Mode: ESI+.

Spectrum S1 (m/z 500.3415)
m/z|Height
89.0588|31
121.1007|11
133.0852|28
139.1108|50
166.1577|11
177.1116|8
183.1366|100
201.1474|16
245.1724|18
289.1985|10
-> Assigned ions: 183.1366 C11H19O2+, 139.1108 C9H15O+, 133.0852 C6H13O3+, 89.0588 C4H9O2+. Likely formula C23H46O10 ([M+NH4]+, ion C23H50NO10+). Estimated probability 0.94. tR 371 s.

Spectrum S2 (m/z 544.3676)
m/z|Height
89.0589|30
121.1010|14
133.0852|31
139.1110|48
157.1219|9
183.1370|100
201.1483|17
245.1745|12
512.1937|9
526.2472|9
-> Assigned ions: 183.1370 C11H19O2+, 157.1219 C9H17O2+, 139.1110 C9H15O+, 133.0852 C6H13O3+, 121.1010 C9H13+, 89.0589 C4H9O2+. Likely formula C25H50O11 ([M+NH4]+, ion C25H54NO11+). Estimated probability 0.94. tR 377 s.

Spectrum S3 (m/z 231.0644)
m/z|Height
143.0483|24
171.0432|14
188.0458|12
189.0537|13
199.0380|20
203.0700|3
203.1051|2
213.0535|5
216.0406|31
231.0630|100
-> Fragment formulas: 213.0535 C13H9O3+, 199.0380 C12H7O3+, 189.0537 C11H9O3+, 171.0432 C11H7O2+, 143.0483 C10H7O+. Composition C13H11O4+; not identified further. Estimated probability 1.00. tR 378 s.

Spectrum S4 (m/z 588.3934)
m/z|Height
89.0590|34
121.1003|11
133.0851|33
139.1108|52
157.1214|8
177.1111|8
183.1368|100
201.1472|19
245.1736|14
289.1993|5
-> Assigned ions: 183.1368 C11H19O2+, 139.1108 C9H15O+, 89.0590 C4H9O2+. Likely formula C27H54O12 ([M+NH4]+, ion C27H58NO12+). Estimated probability 0.99. tR 380 s.

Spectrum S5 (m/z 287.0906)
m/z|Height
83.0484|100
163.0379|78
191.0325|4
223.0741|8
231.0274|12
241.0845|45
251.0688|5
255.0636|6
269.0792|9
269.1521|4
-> Main product ions: 269.0792 C16H13O4+, 241.0845 C15H13O3+, 231.0274 C12H7O5+, 223.0741 C15H11O2+, 163.0379 C9H7O3+, 83.0484 C5H7O+. Likely formula C16H14O5 ([M+H]+, ion C16H15O5+). Estimated probability 0.75. tR 392 s.

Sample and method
Source given for the study: environmental samples
Instrument: LTQ Orbitrap Elite
Run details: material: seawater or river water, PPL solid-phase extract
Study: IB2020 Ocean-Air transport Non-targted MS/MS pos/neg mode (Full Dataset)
